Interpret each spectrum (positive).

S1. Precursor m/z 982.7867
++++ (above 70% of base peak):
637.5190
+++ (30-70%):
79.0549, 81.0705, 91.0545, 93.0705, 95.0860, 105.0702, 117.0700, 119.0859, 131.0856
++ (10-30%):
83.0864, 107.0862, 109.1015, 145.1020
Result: Ion C64H104NO6+, likely [M+NH4]+ of C64H100O6; structure open. Class: Glycerolipids. Confidence 0.96. Observed at 844 s.
Peak formulas, by exact mass: 79.0549 C6H7+; 81.0705 C6H9+; 83.0864 C6H11+; 91.0545 C7H7+; 93.0705 C7H9+; 95.0860 C7H11+; 105.0702 C8H9+; 107.0862 C8H11+; 109.1015 C8H13+; 117.0700 C9H9+; 119.0859 C9H11+; 131.0856 C10H11+; 145.1020 C11H13+; 637.5190 C42H69O4+

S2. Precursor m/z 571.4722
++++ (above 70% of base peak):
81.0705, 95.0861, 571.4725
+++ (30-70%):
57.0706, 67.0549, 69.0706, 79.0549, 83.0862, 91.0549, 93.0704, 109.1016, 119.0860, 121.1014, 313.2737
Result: The ion is C35H64NaO4+. This ion alone may not settle the call. Confidence 0.98. Observed at 861 s.
Peak formulas, by exact mass: 57.0706 C4H9+; 67.0549 C5H7+; 69.0706 C5H9+; 79.0549 C6H7+; 81.0705 C6H9+; 83.0862 C6H11+; 91.0549 C7H7+; 93.0704 C7H9+; 95.0861 C7H11+; 109.1016 C8H13+; 119.0860 C9H11+; 121.1014 C9H13+; 313.2737 C19H37O3+; 571.4725 C35H64NaO4+ precursor

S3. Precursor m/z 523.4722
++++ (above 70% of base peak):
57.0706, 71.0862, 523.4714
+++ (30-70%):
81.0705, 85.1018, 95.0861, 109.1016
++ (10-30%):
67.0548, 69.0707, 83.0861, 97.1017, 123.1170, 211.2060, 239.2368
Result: The ion is C33H63O4+. Class: Glycerolipids. Confidence 1.00. Observed at 854 s.
Peak formulas, by exact mass: 57.0706 C4H9+; 67.0548 C5H7+; 69.0707 C5H9+; 71.0862 C5H11+; 81.0705 C6H9+; 83.0861 C6H11+; 85.1018 C6H13+; 95.0861 C7H11+; 97.1017 C7H13+; 109.1016 C8H13+; 123.1170 C9H15+; 211.2060 C14H27O+; 239.2368 C16H31O+; 523.4714 C33H63O4+ precursor

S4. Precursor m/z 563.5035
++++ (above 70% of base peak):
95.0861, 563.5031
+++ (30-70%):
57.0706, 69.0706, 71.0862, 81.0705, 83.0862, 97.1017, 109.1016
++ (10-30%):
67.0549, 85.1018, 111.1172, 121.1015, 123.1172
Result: The ion is C36H67O4+. Class: Glycerolipids. Confidence 0.99. Observed at 857 s.
Peak formulas, by exact mass: 57.0706 C4H9+; 67.0549 C5H7+; 69.0706 C5H9+; 71.0862 C5H11+; 81.0705 C6H9+; 83.0862 C6H11+; 85.1018 C6H13+; 95.0861 C7H11+; 97.1017 C7H13+; 109.1016 C8H13+; 111.1172 C8H15+; 121.1015 C9H13+; 123.1172 C9H15+; 563.5031 C36H67O4+ precursor

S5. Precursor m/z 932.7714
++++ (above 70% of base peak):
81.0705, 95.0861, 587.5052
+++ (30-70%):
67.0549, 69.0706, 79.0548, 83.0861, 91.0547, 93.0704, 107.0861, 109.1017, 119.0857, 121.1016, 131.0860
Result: Ion C60H102NO6+, likely [M+NH4]+ of C60H98O6; structure open. Confidence 0.98. Observed at 841 s.
Peak formulas, by exact mass: 67.0549 C5H7+; 69.0706 C5H9+; 79.0548 C6H7+; 81.0705 C6H9+; 83.0861 C6H11+; 91.0547 C7H7+; 93.0704 C7H9+; 95.0861 C7H11+; 107.0861 C8H11+; 109.1017 C8H13+; 119.0857 C9H11+; 121.1016 C9H13+; 131.0860 C10H11+; 587.5052 C38H67O4+

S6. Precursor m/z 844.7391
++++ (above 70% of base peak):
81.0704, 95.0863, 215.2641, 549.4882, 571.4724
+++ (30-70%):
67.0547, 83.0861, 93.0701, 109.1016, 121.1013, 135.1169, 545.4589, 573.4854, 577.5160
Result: Lipid: TG 50:4 (C53H94O6, [M+NH4]+). Only the total of carbons and double bonds is known. Observed at 858 s.
Peak formulas, by exact mass: 67.0547 C5H7+; 81.0704 C6H9+; 83.0861 C6H11+; 93.0701 C7H9+; 95.0863 C7H11+; 109.1016 C8H13+; 121.1013 C9H13+; 135.1169 C10H15+; 545.4589 C35H61O4+; 549.4882 C35H65O4+; 571.4724 C37H63O4+

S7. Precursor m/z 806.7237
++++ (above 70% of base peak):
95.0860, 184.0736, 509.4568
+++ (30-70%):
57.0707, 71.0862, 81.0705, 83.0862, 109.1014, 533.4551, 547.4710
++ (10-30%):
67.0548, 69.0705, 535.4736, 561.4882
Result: Precursor ion composition C50H96NO6+; no structure assigned. Observed at 859 s.
Peak formulas, by exact mass: 57.0707 C4H9+; 67.0548 C5H7+; 69.0705 C5H9+; 71.0862 C5H11+; 81.0705 C6H9+; 83.0862 C6H11+; 95.0860 C7H11+; 109.1014 C8H13+; 184.0736 C9H12O4+•; 509.4568 C32H61O4+; 535.4736 C34H63O4+; 561.4882 C36H65O4+

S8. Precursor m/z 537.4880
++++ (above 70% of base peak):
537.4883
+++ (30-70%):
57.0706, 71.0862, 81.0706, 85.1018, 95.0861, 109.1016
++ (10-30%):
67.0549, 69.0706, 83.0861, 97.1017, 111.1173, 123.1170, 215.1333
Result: Best ion formula, uncertain: C34H65O4+. Observed at 860 s.
Peak formulas, by exact mass: 57.0706 C4H9+; 67.0549 C5H7+; 69.0706 C5H9+; 71.0862 C5H11+; 81.0706 C6H9+; 83.0861 C6H11+; 85.1018 C6H13+; 95.0861 C7H11+; 97.1017 C7H13+; 109.1016 C8H13+; 111.1173 C8H15+; 123.1170 C9H15+; 537.4883 C34H65O4+ precursor

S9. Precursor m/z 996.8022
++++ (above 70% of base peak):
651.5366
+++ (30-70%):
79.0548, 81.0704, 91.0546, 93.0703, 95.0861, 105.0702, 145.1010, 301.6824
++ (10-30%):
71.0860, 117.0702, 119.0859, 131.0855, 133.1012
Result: Best ion formula, uncertain: C65H106NO6+. Observed at 865 s.
Peak formulas, by exact mass: 71.0860 C5H11+; 79.0548 C6H7+; 81.0704 C6H9+; 91.0546 C7H7+; 93.0703 C7H9+; 95.0861 C7H11+; 105.0702 C8H9+; 117.0702 C9H9+; 119.0859 C9H11+; 131.0855 C10H11+; 133.1012 C10H13+; 145.1010 C11H13+; 651.5366 C43H71O4+

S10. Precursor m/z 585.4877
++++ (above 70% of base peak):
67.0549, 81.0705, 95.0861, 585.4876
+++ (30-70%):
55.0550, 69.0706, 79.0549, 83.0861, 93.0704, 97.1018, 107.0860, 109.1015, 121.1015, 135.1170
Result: Ion C38H65O4+, likely [M+H-H2O]+ of C38H66O5; structure open. Class: Glycerolipids. Confidence 0.92. Observed at 862 s.
Peak formulas, by exact mass: 55.0550 C4H7+; 67.0549 C5H7+; 69.0706 C5H9+; 79.0549 C6H7+; 81.0705 C6H9+; 83.0861 C6H11+; 93.0704 C7H9+; 95.0861 C7H11+; 97.1018 C7H13+; 107.0860 C8H11+; 109.1015 C8H13+; 121.1015 C9H13+; 135.1170 C10H15+; 585.4876 C38H65O4+ precursor

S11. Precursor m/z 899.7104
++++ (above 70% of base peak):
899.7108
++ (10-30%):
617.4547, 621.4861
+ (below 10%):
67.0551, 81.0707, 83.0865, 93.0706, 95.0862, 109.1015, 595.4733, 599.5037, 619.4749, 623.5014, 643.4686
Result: Best ion formula, uncertain: C57H96NaO6+. Observed at 841 s.
Peak formulas, by exact mass: 67.0551 C5H7+; 81.0707 C6H9+; 83.0865 C6H11+; 93.0706 C7H9+; 95.0862 C7H11+; 109.1015 C8H13+; 617.4547 C39H62NaO4+; 619.4749 C41H63O4+; 621.4861 C39H66NaO4+; 623.5014 C39H68NaO4+; 899.7108 C57H96NaO6+ precursor

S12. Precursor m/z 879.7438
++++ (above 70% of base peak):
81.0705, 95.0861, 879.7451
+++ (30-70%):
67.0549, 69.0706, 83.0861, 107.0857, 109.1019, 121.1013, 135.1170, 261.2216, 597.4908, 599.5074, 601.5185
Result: Ion C57H99O6+, likely [M+H]+ of C57H98O6; structure open. Class: Glycerolipids. Confidence 0.99. Observed at 857 s.
Peak formulas, by exact mass: 67.0549 C5H7+; 69.0706 C5H9+; 81.0705 C6H9+; 83.0861 C6H11+; 95.0861 C7H11+; 107.0857 C8H11+; 109.1019 C8H13+; 121.1013 C9H13+; 135.1170 C10H15+; 261.2216 C18H29O+; 597.4908 C39H65O4+; 599.5074 C39H67O4+; 879.7451 C57H99O6+ precursor

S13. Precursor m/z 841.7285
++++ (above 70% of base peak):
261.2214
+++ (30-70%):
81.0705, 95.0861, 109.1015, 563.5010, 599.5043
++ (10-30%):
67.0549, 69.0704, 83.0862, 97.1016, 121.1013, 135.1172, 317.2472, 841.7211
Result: Best ion formula, uncertain: C54H97O6+. Observed at 860 s.
Peak formulas, by exact mass: 67.0549 C5H7+; 69.0704 C5H9+; 81.0705 C6H9+; 83.0862 C6H11+; 95.0861 C7H11+; 97.1016 C7H13+; 109.1015 C8H13+; 121.1013 C9H13+; 135.1172 C10H15+; 261.2214 C18H29O+; 599.5043 C39H67O4+

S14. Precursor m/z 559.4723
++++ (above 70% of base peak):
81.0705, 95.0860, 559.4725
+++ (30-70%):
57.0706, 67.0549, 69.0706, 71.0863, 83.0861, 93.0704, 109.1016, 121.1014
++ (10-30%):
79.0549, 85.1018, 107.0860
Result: Best ion formula, uncertain: C36H63O4+. Confidence 0.82. Observed at 858 s.
Peak formulas, by exact mass: 57.0706 C4H9+; 67.0549 C5H7+; 69.0706 C5H9+; 71.0863 C5H11+; 79.0549 C6H7+; 81.0705 C6H9+; 83.0861 C6H11+; 85.1018 C6H13+; 93.0704 C7H9+; 95.0860 C7H11+; 107.0860 C8H11+; 109.1016 C8H13+; 121.1014 C9H13+; 559.4725 C36H63O4+ precursor

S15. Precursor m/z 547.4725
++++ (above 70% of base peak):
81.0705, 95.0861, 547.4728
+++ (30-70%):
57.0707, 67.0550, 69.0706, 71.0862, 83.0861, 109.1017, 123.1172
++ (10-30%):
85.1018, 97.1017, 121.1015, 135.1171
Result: The ion is C35H63O4+. Class: Glycerolipids. Confidence 0.99. Observed at 848 s.
Peak formulas, by exact mass: 57.0707 C4H9+; 67.0550 C5H7+; 69.0706 C5H9+; 71.0862 C5H11+; 81.0705 C6H9+; 83.0861 C6H11+; 85.1018 C6H13+; 95.0861 C7H11+; 97.1017 C7H13+; 109.1017 C8H13+; 121.1015 C9H13+; 123.1172 C9H15+; 135.1171 C10H15+; 547.4728 C35H63O4+ precursor

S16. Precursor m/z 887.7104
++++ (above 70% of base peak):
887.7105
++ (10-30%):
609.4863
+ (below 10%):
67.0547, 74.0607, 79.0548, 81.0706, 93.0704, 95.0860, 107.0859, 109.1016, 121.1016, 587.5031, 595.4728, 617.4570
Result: Best ion formula, uncertain: C56H96NaO6+. Observed at 842 s.
Peak formulas, by exact mass: 67.0547 C5H7+; 79.0548 C6H7+; 81.0706 C6H9+; 93.0704 C7H9+; 95.0860 C7H11+; 107.0859 C8H11+; 109.1016 C8H13+; 121.1016 C9H13+; 609.4863 C38H66NaO4+; 617.4570 C39H62NaO4+; 887.7105 C56H96NaO6+ precursor

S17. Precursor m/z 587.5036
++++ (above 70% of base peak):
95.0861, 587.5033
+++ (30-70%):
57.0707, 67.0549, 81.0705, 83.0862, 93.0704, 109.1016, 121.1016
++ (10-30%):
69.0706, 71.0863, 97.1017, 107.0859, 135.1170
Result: The ion is C38H67O4+. Class: Glycerolipids. Confidence 0.97. Observed at 841 s.
Peak formulas, by exact mass: 57.0707 C4H9+; 67.0549 C5H7+; 69.0706 C5H9+; 71.0863 C5H11+; 81.0705 C6H9+; 83.0862 C6H11+; 93.0704 C7H9+; 95.0861 C7H11+; 97.1017 C7H13+; 107.0859 C8H11+; 109.1016 C8H13+; 121.1016 C9H13+; 135.1170 C10H15+; 587.5033 C38H67O4+ precursor

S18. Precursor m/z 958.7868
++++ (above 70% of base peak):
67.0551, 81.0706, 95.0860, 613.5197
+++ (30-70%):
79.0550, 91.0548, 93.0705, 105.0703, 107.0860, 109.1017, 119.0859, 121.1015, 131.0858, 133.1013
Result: Ion C62H104NO6+, likely [M+NH4]+ of C62H100O6; structure open. Class: Glycerolipids. Confidence 0.97. Observed at 848 s.
Peak formulas, by exact mass: 67.0551 C5H7+; 79.0550 C6H7+; 81.0706 C6H9+; 91.0548 C7H7+; 93.0705 C7H9+; 95.0860 C7H11+; 105.0703 C8H9+; 107.0860 C8H11+; 109.1017 C8H13+; 119.0859 C9H11+; 121.1015 C9H13+; 131.0858 C10H11+; 133.1013 C10H13+; 613.5197 C40H69O4+

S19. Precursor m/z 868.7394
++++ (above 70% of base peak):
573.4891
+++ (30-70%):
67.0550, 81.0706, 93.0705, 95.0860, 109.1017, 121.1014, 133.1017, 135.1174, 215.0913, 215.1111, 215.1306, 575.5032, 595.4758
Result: The ion is C55H98NO6+. Class: Glycerolipids. Confidence 1.00. Observed at 840 s.
Peak formulas, by exact mass: 67.0550 C5H7+; 81.0706 C6H9+; 93.0705 C7H9+; 95.0860 C7H11+; 109.1017 C8H13+; 121.1014 C9H13+; 133.1017 C10H13+; 135.1174 C10H15+; 215.0913 C10H15O5+; 215.1306 C14H17NO+•; 573.4891 C37H65O4+; 575.5032 C37H67O4+; 595.4758 C39H63O4+

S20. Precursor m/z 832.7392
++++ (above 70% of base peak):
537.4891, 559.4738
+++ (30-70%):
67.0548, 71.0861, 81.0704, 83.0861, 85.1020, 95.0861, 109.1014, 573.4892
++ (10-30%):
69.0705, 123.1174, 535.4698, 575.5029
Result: Level 3: TG 49:3 | C52H94O6 | [M+NH4]+. Observed at 866 s.
Peak formulas, by exact mass: 67.0548 C5H7+; 69.0705 C5H9+; 71.0861 C5H11+; 81.0704 C6H9+; 83.0861 C6H11+; 85.1020 C6H13+; 95.0861 C7H11+; 109.1014 C8H13+; 123.1174 C9H15+; 537.4891 C34H65O4+; 559.4738 C36H63O4+; 573.4892 C37H65O4+

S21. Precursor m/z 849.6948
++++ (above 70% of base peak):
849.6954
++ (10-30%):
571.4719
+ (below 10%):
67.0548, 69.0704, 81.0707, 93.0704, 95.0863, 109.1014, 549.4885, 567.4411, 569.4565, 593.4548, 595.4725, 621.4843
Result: Best ion formula, uncertain: C53H94NaO6+. Observed at 850 s.
Peak formulas, by exact mass: 67.0548 C5H7+; 69.0704 C5H9+; 81.0707 C6H9+; 93.0704 C7H9+; 95.0863 C7H11+; 109.1014 C8H13+; 593.4548 C37H62NaO4+; 849.6954 C53H94NaO6+ precursor

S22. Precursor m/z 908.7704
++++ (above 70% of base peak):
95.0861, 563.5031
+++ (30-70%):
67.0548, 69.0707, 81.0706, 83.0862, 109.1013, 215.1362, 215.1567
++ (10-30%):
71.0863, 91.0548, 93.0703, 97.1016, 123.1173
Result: Ion C58H102NO6+, likely [M+NH4]+ of C58H98O6; structure open. Class: Glycerolipids. Confidence 0.97. Observed at 862 s.
Peak formulas, by exact mass: 67.0548 C5H7+; 69.0707 C5H9+; 71.0863 C5H11+; 81.0706 C6H9+; 83.0862 C6H11+; 91.0548 C7H7+; 93.0703 C7H9+; 95.0861 C7H11+; 97.1016 C7H13+; 109.1013 C8H13+; 123.1173 C9H15+; 563.5031 C36H67O4+

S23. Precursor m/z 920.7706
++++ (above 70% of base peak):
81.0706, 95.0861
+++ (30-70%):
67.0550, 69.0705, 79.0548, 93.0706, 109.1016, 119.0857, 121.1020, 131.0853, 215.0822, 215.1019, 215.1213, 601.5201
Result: Lipid: TG 56:8 (C59H98O6, [M+NH4]+). Sum composition; the individual chains are not resolved. Observed at 849 s.
Peak formulas, by exact mass: 67.0550 C5H7+; 69.0705 C5H9+; 79.0548 C6H7+; 81.0706 C6H9+; 93.0706 C7H9+; 95.0861 C7H11+; 109.1016 C8H13+; 119.0857 C9H11+; 121.1020 C9H13+; 131.0853 C10H11+; 601.5201 C39H69O4+

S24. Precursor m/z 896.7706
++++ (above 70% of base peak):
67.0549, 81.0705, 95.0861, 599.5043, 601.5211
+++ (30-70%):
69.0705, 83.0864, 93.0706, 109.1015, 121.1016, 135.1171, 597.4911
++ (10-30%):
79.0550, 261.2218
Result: Lipid: TG 54:6 (C57H98O6, [M+NH4]+). Observed at 853 s.
Peak formulas, by exact mass: 67.0549 C5H7+; 69.0705 C5H9+; 79.0550 C6H7+; 81.0705 C6H9+; 83.0864 C6H11+; 93.0706 C7H9+; 95.0861 C7H11+; 109.1015 C8H13+; 121.1016 C9H13+; 135.1171 C10H15+; 261.2218 C18H29O+; 597.4911 C39H65O4+; 599.5043 C39H67O4+; 601.5211 C39H69O4+

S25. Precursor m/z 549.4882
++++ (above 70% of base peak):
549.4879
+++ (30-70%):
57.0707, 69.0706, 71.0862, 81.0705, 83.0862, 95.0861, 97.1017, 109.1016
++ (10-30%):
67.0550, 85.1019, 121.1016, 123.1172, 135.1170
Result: The ion is C35H65O4+. Class: Glycerolipids. Confidence 1.00. Observed at 846 s.
Peak formulas, by exact mass: 57.0707 C4H9+; 67.0550 C5H7+; 69.0706 C5H9+; 71.0862 C5H11+; 81.0705 C6H9+; 83.0862 C6H11+; 85.1019 C6H13+; 95.0861 C7H11+; 97.1017 C7H13+; 109.1016 C8H13+; 121.1016 C9H13+; 123.1172 C9H15+; 135.1170 C10H15+; 549.4879 C35H65O4+ precursor

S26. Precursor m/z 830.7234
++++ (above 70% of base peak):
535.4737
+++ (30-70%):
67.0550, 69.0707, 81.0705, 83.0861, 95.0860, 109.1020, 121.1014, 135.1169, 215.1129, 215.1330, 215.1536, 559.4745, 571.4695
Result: [M+NH4]+ of TG 49:4, C52H92O6 (rule-based lipid annotation). Observed at 841 s.
Peak formulas, by exact mass: 67.0550 C5H7+; 69.0707 C5H9+; 81.0705 C6H9+; 83.0861 C6H11+; 95.0860 C7H11+; 109.1020 C8H13+; 121.1014 C9H13+; 135.1169 C10H15+; 535.4737 C34H63O4+; 559.4745 C36H63O4+

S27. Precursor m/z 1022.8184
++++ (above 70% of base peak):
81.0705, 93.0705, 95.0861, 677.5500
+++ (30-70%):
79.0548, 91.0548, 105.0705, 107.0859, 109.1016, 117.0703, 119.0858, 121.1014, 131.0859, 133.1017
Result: Best ion formula, uncertain: C67H108NO6+. Observed at 846 s.
Peak formulas, by exact mass: 79.0548 C6H7+; 81.0705 C6H9+; 91.0548 C7H7+; 93.0705 C7H9+; 95.0861 C7H11+; 105.0705 C8H9+; 107.0859 C8H11+; 109.1016 C8H13+; 117.0703 C9H9+; 119.0858 C9H11+; 121.1014 C9H13+; 131.0859 C10H11+; 133.1017 C10H13+; 677.5500 C45H73O4+

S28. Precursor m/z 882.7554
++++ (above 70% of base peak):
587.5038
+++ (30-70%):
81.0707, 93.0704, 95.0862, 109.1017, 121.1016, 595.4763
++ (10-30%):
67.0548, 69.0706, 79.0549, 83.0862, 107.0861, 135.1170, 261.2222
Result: Lipid: TG 53:6 (C56H96O6, [M+NH4]+). Sum composition; the individual chains are not resolved. Observed at 845 s.
Peak formulas, by exact mass: 67.0548 C5H7+; 69.0706 C5H9+; 79.0549 C6H7+; 81.0707 C6H9+; 83.0862 C6H11+; 93.0704 C7H9+; 95.0862 C7H11+; 107.0861 C8H11+; 109.1017 C8H13+; 121.1016 C9H13+; 135.1170 C10H15+; 261.2222 C18H29O+; 587.5038 C38H67O4+; 595.4763 C39H63O4+

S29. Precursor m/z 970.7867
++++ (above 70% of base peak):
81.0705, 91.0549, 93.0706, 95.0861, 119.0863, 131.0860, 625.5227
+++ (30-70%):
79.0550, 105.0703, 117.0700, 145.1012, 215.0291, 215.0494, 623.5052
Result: Best ion formula, uncertain: C63H104NO6+. Observed at 856 s.
Peak formulas, by exact mass: 79.0550 C6H7+; 81.0705 C6H9+; 91.0549 C7H7+; 93.0706 C7H9+; 95.0861 C7H11+; 105.0703 C8H9+; 117.0700 C9H9+; 119.0863 C9H11+; 131.0860 C10H11+; 145.1012 C11H13+; 623.5052 C41H67O4+; 625.5227 C41H69O4+

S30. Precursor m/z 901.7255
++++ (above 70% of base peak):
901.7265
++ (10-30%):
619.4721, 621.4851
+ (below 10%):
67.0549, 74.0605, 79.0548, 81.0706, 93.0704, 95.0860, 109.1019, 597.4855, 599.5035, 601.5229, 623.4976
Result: Best ion formula, uncertain: C57H98NaO6+. Observed at 853 s.
Peak formulas, by exact mass: 67.0549 C5H7+; 79.0548 C6H7+; 81.0706 C6H9+; 93.0704 C7H9+; 95.0860 C7H11+; 109.1019 C8H13+; 597.4855 C37H66NaO4+; 601.5229 C39H69O4+; 621.4851 C39H66NaO4+; 901.7265 C57H98NaO6+ precursor

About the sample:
Sample origin: Danio rerio
MS platform: Thermo Q Exactive HF-X Orbitrap
Preparation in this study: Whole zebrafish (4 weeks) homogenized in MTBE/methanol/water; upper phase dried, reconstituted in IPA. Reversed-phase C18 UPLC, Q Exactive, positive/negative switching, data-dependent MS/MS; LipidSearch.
Material: muscle
Time: 4 weeks
Method: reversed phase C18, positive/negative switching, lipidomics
Genotype: wild type
Sample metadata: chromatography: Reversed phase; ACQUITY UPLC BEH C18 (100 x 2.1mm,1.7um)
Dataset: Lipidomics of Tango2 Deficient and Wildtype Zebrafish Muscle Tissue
